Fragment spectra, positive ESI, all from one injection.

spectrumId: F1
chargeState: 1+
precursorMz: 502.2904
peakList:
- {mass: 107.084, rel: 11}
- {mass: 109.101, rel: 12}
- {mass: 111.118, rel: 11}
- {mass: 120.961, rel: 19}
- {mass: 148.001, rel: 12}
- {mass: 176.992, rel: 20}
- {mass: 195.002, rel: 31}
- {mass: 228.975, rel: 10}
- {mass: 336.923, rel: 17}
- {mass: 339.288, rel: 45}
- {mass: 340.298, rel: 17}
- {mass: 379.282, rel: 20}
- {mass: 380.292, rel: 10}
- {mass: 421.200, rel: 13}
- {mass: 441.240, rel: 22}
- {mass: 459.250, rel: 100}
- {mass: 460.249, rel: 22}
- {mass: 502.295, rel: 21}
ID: Tentative: LPE 18:1 (C23H46NO7P, [M+Na]+). Double-bond position and branching are not determined. Belongs to lysophosphatidylethanolamine. RT = 410 s.
Peaks:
502.295 precursor
459.250 C21H41NaO7P+ (loss of C2H5N)
380.292 C19H43NO4P+
379.282 C21H40NaO4+
195.002 C3H9NaO6P+
176.992 C3H7NaO5P+
109.101 C8H13+

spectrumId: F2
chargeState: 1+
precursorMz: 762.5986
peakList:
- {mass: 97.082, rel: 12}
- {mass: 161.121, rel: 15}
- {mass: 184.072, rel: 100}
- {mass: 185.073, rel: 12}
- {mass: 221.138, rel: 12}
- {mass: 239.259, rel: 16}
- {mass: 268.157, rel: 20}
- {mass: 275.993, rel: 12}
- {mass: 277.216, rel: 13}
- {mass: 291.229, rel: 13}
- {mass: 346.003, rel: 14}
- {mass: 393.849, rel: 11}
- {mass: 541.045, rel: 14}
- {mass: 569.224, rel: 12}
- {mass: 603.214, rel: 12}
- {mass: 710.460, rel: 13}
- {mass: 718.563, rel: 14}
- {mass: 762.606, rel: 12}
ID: phosphatidylcholine; PC 34:0; C42H84NO8P; [M+H]+. RT = 435 s.
Peaks:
762.606 precursor
291.229 C19H31O2+
277.216 C18H29O2+

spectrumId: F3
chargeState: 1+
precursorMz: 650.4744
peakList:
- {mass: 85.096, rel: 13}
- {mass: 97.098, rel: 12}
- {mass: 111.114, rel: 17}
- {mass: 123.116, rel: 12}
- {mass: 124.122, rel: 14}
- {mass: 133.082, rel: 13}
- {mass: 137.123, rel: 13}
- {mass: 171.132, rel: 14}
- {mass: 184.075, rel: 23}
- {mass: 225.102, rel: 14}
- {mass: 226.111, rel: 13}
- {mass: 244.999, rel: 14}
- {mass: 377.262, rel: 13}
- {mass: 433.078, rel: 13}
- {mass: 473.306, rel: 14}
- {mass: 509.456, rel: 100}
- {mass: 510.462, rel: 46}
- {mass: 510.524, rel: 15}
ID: Best ion formula, uncertain: C34H69NO8P+. Class: Glycerophospholipids. RT = 457 s.
Peaks:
510.524 C33H68NO2+
509.456 C32H61O4+
123.116 C9H15+

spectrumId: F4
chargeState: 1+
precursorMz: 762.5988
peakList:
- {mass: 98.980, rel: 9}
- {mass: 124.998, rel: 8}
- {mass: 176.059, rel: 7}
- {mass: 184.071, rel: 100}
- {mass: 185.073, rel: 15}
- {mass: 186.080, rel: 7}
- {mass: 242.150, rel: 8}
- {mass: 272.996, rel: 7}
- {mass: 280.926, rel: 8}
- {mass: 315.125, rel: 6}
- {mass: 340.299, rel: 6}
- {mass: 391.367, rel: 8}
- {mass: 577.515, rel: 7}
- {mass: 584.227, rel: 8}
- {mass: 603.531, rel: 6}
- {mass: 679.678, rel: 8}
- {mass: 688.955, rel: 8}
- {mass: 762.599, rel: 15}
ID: [M+H]+ of PC 34:0, C42H84NO8P (rule-based lipid annotation). RT = 460 s.
Peaks:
762.599 precursor
603.531 C39H71O4+
577.515 C37H69O4+
340.299 C24H38N+
242.150 C9H25NO4P+
124.998 C2H6O4P+

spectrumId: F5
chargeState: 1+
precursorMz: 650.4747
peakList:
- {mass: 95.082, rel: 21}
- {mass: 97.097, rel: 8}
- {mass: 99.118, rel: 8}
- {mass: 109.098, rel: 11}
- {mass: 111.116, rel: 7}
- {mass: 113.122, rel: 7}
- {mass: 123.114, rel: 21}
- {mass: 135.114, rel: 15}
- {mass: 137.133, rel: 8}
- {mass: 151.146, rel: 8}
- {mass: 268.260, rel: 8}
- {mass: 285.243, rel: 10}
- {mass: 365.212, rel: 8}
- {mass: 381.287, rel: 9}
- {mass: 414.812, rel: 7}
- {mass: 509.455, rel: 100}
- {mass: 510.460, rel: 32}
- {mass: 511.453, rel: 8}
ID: Composition C34H69NO8P+; not identified further. Class: Glycerophospholipids. RT = 489 s.
Peaks:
509.455 C32H61O4+
285.243 C17H33O3+
151.146 C11H19+
137.133 C10H17+
111.116 C8H15+

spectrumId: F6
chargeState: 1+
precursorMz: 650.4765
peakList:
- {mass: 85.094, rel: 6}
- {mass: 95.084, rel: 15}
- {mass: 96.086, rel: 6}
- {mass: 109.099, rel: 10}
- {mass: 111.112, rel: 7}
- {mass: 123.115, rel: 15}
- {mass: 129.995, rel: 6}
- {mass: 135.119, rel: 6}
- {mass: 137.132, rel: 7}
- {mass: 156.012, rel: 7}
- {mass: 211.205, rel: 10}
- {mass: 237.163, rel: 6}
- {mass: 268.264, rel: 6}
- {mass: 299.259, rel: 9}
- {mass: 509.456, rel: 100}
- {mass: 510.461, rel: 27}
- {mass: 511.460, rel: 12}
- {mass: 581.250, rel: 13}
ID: PE 29:0, C34H68NO8P, [M+H]+; phosphatidylethanolamine by its class-specific fragments. RT = 519 s.
Peaks:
509.456 C32H61O4+
299.259 C18H35O3+
268.264 C17H34NO+
211.205 C14H27O+
137.132 C10H17+
123.115 C9H15+

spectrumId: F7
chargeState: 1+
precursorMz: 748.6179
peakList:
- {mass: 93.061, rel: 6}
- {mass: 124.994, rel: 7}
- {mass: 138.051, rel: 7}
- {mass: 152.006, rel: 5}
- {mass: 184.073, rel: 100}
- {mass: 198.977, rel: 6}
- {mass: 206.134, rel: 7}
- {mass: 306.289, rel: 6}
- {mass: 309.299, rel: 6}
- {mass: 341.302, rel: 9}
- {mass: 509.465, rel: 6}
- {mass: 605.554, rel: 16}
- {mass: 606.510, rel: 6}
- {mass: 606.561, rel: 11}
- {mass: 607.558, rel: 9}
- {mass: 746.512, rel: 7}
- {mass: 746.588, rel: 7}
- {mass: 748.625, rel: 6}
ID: Level 3: PC O-34:0 | C42H86NO7P | [M+H]+. RT = 547 s.
Peaks:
748.625 precursor
606.561 C35H77NO4P+
605.554 C39H73O4+
341.302 C21H41O3+

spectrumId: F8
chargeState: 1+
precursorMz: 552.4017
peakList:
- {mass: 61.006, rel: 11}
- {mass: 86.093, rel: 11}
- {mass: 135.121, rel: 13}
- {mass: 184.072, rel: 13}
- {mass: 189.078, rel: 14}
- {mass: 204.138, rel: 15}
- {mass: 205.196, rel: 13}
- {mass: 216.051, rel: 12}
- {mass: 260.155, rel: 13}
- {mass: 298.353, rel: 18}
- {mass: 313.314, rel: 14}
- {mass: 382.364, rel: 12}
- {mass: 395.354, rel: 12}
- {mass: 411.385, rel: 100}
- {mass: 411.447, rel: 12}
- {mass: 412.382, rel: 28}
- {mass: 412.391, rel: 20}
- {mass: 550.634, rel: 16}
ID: Best ion formula, uncertain: C28H59NO7P+. Class: Glycerophospholipids. RT = 550 s.
Peaks:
411.385 C26H51O3+
395.354 C25H47O3+
382.364 C24H48NO2+
205.196 C15H25+
204.138 C13H18NO+

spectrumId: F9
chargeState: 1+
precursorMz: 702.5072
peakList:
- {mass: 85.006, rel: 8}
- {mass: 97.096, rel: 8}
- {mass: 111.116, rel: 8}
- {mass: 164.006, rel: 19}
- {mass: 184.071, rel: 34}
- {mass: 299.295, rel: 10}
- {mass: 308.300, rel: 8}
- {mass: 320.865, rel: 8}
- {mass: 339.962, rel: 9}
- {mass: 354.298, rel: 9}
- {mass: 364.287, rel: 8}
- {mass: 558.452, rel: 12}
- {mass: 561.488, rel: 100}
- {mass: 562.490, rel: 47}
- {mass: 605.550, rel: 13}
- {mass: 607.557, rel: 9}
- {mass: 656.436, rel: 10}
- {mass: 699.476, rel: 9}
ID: Composition C38H73NO8P+; not identified further. Class: Glycerophospholipids. RT = 554 s.
Peaks:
561.488 C36H65O4+
558.452 C35H60NO4+
354.298 C21H40NO3+
299.295 C19H39O2+
111.116 C8H15+

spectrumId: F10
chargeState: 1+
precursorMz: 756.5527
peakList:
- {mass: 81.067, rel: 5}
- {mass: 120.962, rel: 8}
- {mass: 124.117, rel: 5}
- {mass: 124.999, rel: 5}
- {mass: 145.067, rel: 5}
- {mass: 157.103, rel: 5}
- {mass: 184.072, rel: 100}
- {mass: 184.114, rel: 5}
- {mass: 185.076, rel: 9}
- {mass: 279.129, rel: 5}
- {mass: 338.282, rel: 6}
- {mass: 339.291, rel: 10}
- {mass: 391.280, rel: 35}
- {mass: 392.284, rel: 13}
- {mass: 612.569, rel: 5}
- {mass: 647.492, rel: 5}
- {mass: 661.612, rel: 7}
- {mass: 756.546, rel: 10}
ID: phosphatidylcholine; PC 34:3; C42H78NO8P; [M+H]+. RT = 590 s.
Peaks:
756.546 precursor
612.569 C41H74NO2+
391.280 C24H39O4+
124.999 C2H6O4P+

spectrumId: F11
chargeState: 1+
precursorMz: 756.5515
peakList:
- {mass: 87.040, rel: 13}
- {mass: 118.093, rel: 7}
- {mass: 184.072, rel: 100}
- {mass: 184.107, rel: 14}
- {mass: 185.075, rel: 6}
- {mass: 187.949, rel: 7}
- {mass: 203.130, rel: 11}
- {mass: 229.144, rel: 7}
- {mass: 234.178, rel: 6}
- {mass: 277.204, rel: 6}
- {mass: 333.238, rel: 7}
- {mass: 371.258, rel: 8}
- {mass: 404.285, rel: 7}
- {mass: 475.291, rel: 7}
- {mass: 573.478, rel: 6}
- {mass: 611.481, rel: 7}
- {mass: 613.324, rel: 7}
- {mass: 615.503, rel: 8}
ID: [M+H]+ of PC 34:3, C42H78NO8P (rule-based lipid annotation). RT = 613 s.
Peaks:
371.258 C24H35O3+
229.144 C12H21O4+

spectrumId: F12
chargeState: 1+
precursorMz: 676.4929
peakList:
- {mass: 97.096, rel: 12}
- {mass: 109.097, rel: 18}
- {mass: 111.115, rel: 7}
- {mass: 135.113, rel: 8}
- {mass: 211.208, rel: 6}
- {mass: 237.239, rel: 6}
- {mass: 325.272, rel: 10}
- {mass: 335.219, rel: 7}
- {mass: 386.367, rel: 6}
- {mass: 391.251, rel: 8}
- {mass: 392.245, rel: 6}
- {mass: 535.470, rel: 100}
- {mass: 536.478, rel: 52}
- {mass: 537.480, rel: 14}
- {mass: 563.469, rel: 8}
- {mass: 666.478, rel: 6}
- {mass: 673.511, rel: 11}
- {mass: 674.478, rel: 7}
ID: Fragments are those of a phosphatidylethanolamine. Mass fits PE 31:1, C36H70NO8P, as [M+H]+. RT = 614 s.
Peaks:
563.469 C35H63O5+
536.478 C30H67NO4P+
535.470 C34H63O4+
335.219 C20H31O4+
325.272 C20H37O3+
111.115 C8H15+

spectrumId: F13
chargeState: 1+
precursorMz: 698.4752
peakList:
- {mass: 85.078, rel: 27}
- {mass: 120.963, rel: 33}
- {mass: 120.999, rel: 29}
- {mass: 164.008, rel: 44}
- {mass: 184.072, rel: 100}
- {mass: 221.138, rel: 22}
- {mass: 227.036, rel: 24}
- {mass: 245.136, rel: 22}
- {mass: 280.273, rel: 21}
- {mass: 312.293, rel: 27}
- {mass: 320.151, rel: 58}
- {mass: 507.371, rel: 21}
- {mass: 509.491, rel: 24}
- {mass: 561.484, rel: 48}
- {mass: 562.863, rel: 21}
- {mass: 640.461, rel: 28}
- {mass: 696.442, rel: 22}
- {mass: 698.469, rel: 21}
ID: Lipid: PC 30:4 (C38H68NO8P, [M+H]+). RT = 624 s.
Peaks:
698.469 precursor
561.484 C36H65O4+
509.491 C33H65O3+
320.151 C17H22NO5+
245.136 C12H21O5+

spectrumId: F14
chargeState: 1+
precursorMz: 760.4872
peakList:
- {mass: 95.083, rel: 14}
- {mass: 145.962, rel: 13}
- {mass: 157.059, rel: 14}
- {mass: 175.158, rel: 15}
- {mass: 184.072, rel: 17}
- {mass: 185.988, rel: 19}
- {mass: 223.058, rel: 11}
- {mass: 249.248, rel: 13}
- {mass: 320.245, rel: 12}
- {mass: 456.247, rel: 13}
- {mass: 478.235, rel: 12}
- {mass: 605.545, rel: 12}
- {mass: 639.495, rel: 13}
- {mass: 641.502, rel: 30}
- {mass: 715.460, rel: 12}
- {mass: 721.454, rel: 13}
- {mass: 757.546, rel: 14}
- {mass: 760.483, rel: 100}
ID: Formula only (level 4): ion C43H71NO8P+; adduct uncertain. RT = 678 s.
Peaks:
760.483 precursor
639.495 C41H67O5+
478.235 C25H37NO6P+
456.247 C23H39NO6P+
320.245 C16H34NO5+
223.058 C11H11O5+

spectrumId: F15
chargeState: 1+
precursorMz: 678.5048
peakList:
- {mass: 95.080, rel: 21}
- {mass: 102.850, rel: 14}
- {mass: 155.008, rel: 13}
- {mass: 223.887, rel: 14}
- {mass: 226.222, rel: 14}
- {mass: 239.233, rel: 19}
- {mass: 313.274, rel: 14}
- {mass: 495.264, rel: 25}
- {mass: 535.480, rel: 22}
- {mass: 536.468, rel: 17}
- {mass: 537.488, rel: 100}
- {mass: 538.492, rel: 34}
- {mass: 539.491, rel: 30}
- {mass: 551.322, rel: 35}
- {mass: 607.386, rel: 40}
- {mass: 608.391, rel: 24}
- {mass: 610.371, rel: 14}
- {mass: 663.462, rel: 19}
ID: PE 31:0, C36H72NO8P, [M+H]+; phosphatidylethanolamine by its class-specific fragments. RT = 792 s.
Peaks:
537.488 C34H65O4+
536.468 C33H62NO4+
535.480 C31H68O4P+
313.274 C19H37O3+

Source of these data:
Study organism: Homo sapiens
MS platform: maXis
Preparation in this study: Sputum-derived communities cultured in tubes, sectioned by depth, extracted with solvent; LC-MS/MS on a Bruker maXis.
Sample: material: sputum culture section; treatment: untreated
Dataset: 3D WinCF Tubes
Keywords: cystic fibrosis
Repository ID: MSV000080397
